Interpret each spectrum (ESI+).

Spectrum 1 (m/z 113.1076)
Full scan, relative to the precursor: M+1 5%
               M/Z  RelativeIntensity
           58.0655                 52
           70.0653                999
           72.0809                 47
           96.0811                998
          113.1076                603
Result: Ion C6H13N2+, likely [M+H]+ of C6H12N2; structure open. RT = 387 s Collision energy 30.
Annotated peaks: 113.1076 C6H13N2+ (precursor); 96.0811 C6H10N+ (NH3 lost); 72.0809 C4H10N+ (C2H3N lost); 70.0653 C4H8N+ (C2H5N lost); 58.0655 C3H8N+ (C3H5N lost)

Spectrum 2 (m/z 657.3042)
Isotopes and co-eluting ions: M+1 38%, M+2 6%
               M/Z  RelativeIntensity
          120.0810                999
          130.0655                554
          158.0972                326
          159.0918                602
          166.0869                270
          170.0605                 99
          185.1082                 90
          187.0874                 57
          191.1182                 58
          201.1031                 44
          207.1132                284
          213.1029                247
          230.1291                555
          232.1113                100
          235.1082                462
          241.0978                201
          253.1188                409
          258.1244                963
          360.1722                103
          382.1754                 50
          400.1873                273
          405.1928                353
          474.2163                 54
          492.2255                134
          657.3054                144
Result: Ion C35H41N6O7+, likely [M+H]+ of C35H40N6O7; structure open. RT = 393 s Collision energy 30.
Annotated peaks: 657.3054 C35H41N6O7+ (precursor); 492.2255 C26H30N5O5+; 400.1873 C21H26N3O5+; 360.1722 C22H22N3O2+; 258.1244 C14H16N3O2+; 253.1188 C12H17N2O4+; 241.0978 C14H13N2O2+; 235.1082 C12H15N2O3+; 230.1291 C13H16N3O+; 213.1029 C13H13N2O+; 207.1132 C11H15N2O2+; 201.1031 C12H13N2O+; 191.1182 C11H15N2O+; 187.0874 C11H11N2O+; 185.1082 C12H13N2+; 170.0605 C11H8NO+; 166.0869 C9H12NO2+; 159.0918 C10H11N2+; 158.0972 C11H12N+; 130.0655 C9H8N+; 120.0810 C8H10N+
Structure candidates for C35H40N6O7 [M+H]+, most likely first: CC(NC(=O)C(N)Cc1c[nH]c2ccccc12)C(=O)NC(Cc1ccccc1)C(=O)NC(CO)C(=O)NC(Cc1ccccc1)C(=O)O (in silico) (0.12); something else (0.88)

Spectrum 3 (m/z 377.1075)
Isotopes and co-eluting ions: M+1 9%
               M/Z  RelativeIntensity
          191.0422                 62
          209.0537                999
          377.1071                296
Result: Not annotated. RT = 393 s Collision energy 30.

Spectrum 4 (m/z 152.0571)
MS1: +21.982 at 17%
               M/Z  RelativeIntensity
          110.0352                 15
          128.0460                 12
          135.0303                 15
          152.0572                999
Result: Composition C5H6N5O+; not identified further. Likely class: Imidazopyrimidines. RT = 396 s Collision energy 30.
Annotated peaks: 152.0572 C5H6N5O+ (precursor); 135.0303 C5H3N4O+ (NH3 lost); 110.0352 C4H4N3O+ (CH2N2 lost)

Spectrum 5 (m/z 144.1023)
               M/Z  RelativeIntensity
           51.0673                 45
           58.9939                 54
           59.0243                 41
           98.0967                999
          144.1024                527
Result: Composition C7H14NO2+; not identified further. RT = 397 s Collision energy 30.
Annotated peaks: 144.1024 C7H14NO2+ (precursor); 98.0967 C6H12N+ (CH2O2 lost)

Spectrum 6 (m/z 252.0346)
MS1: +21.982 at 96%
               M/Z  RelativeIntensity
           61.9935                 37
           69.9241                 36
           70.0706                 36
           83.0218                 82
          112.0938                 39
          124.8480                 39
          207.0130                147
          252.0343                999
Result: Unknown. RT = 399 s Collision energy 30.

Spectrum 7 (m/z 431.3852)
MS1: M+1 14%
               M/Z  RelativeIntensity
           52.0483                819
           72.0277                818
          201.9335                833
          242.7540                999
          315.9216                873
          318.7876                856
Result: Unknown. RT = 400 s Collision energy 30.

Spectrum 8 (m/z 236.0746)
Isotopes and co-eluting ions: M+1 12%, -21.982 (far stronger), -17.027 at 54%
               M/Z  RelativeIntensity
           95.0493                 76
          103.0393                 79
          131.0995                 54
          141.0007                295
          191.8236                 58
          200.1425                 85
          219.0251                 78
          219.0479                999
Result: Best structure, with high confidence: Diphenylsulfone, O=S(=O)(c1ccccc1)c1ccccc1 (C12H10O2S, [M+NH4]+). RT = 401 s Collision energy 30.
Annotated peaks: 219.0479 C12H11O2S+ (NH3 lost); 141.0007 C6H5O2S+ (C6H9N lost); 95.0493 C6H7O+
Structure candidates for C12H10O2S [M+NH4]+, most likely first: Diphenylsulfone, O=S(=O)(c1ccccc1)c1ccccc1 (0.94); something else (0.06)

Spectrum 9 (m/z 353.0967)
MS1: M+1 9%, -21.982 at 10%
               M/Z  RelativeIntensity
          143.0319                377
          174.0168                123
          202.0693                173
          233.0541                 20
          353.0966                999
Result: Ion C13H18N2NaO8+, likely [M+Na]+ of C13H18N2O8; structure open. RT = 404 s Collision energy 30.
Annotated peaks: 353.0966 C13H18N2NaO8+ (precursor); 233.0541 C9H10N2NaO4+; 202.0693 C6H13NNaO5+; 174.0168 C7H5NNaO3+; 143.0319 C4H8NaO4+

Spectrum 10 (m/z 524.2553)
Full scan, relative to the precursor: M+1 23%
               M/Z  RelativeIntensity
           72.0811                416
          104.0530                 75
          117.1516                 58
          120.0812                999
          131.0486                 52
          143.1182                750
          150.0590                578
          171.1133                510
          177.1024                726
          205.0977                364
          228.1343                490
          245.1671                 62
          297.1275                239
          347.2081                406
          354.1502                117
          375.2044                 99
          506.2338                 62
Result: Ion C24H38N5O6S+, likely [M+H]+ of C24H37N5O6S; structure open. Likely class: Polypeptides. RT = 405 s Collision energy 30.
Annotated peaks: 375.2044 C19H27N4O4+; 347.2081 C18H27N4O3+; 228.1343 C10H18N3O3+; 205.0977 C11H13N2O2+; 177.1024 C10H13N2O+; 171.1133 C8H15N2O2+; 150.0590 C5H12NO2S+; 143.1182 C7H15N2O+; 131.0486 C9H7O+; 120.0812 C8H10N+; 104.0530 C4H10NS+; 72.0811 C4H10N+

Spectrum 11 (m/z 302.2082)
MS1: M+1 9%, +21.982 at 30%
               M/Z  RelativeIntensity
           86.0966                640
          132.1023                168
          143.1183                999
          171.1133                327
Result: Ion C14H28N3O4+, likely [M+H]+ of C14H27N3O4; structure open. RT = 405 s Collision energy 30.
Annotated peaks: 171.1133 C8H15N2O2+; 143.1183 C7H15N2O+; 132.1023 C6H14NO2+; 86.0966 C5H12N+
Structure candidates for C14H27N3O4 [M+H]+, most likely first: Gly-Ile-Ile, CCC(C)C(NC(=O)C(NC(=O)CN)C(C)CC)C(=O)O (0.17); Gly-Leu-Ile, CCC(C)C(NC(=O)C(CC(C)C)NC(=O)CN)C(=O)O (0.05); Gly-Ile-Leu, CCC(C)C(NC(=O)CN)C(=O)NC(CC(C)C)C(=O)O (0.04); something else (0.74)

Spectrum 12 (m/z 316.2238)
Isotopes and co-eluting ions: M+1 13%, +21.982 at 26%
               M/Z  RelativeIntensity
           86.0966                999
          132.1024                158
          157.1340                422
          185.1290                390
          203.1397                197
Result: Ion C15H30N3O4+, likely [M+H]+ of C15H29N3O4; structure open. RT = 410 s Collision energy 30.
Annotated peaks: 203.1397 C9H19N2O3+; 185.1290 C9H17N2O2+; 157.1340 C8H17N2O+; 132.1024 C6H14NO2+; 86.0966 C5H12N+
Structure candidates for C15H29N3O4 [M+H]+, most likely first: Leu-Ala-Leu, CC(C)CC(N)C(=O)NC(C)C(=O)NC(CC(C)C)C(=O)O (0.13); something else (0.87)

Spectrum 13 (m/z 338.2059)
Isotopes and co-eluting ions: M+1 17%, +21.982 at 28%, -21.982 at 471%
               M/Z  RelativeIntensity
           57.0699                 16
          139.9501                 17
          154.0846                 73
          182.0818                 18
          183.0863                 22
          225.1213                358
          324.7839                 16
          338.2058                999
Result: Ion C15H29N3NaO4+, likely [M+Na]+ of C15H29N3O4; structure open. RT = 411 s Collision energy 30.
Annotated peaks: 338.2058 C15H29N3NaO4+ (precursor); 225.1213 C9H18N2NaO3+; 182.0818 C9H12NO3+; 154.0846 C6H13NNaO2+; 57.0699 C4H9+

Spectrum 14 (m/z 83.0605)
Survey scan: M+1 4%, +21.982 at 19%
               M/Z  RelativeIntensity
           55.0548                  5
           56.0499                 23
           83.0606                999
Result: Ion C4H7N2+, likely [M+H]+ of C4H6N2; structure open. RT = 411 s Collision energy 30.
Annotated peaks: 83.0606 C4H7N2+ (precursor); 56.0499 C3H6N+ (HCN lost)
Structure candidates for C4H6N2 [M+H]+, most likely first: Fomepizole, Cc1cn[nH]c1 (0.35); 4-methylimidazole, Cc1cnc[nH]1 (0.05); N-methylpyrazole, Cn1cccn1 (0.04); 5-methyl-1H-pyrazole, Cc1ccn[nH]1 (0.03); 1-Methylimidazole, Cn1ccnc1 (0.03); something else (0.50)

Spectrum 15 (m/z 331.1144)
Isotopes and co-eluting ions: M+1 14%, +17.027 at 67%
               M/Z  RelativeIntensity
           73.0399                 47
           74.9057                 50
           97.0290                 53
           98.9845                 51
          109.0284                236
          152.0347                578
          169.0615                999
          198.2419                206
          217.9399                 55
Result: Ion C13H19N2O8+, likely [M+H]+ of C13H18N2O8; structure open. RT = 412 s Collision energy 30.
Annotated peaks: 169.0615 C7H9N2O3+; 152.0347 C7H6NO3+; 109.0284 C6H5O2+; 97.0290 C5H5O2+; 73.0399 C2H5N2O+

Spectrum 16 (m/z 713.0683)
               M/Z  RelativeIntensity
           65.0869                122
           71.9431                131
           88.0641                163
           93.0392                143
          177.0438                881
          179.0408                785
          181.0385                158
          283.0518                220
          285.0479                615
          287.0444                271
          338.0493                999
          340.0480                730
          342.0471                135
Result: No confident match or formula. RT = 412 s Collision energy 30.

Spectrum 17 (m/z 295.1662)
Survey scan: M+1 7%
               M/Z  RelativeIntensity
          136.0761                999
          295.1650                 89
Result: [M+H]+ of C15H22N2O4: H-Tyr-Leu-OH, CC(C)CC(NC(=O)C(N)Cc1ccc(O)cc1)C(=O)O, or an isomer much like it. Likely class: Carboxylic acids and derivatives. RT = 413 s Collision energy 30.
Annotated peaks: 295.1650 C15H23N2O4+ (precursor); 136.0761 C8H10NO+
Structure candidates for C15H22N2O4 [M+H]+, most likely first: H-Tyr-Leu-OH, CC(C)CC(NC(=O)C(N)Cc1ccc(O)cc1)C(=O)O (0.39); H-Tyr-Ile-OH, CCC(C)C(NC(=O)C(N)Cc1ccc(O)cc1)C(=O)O (0.09); something else (0.52)

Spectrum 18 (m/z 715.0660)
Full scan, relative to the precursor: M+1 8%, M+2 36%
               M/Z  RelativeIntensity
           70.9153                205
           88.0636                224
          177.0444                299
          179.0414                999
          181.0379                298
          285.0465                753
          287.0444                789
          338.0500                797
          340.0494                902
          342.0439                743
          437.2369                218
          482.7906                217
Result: Unknown. RT = 414 s Collision energy 30.

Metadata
Organism: Homo sapiens
Mass spectrometer: Thermo Q Exactive Plus Orbitrap
Run details: time: time point 2; material: jejunum lumen supernatant; method: HILIC, positive mode; factor: Time point 2
Dataset: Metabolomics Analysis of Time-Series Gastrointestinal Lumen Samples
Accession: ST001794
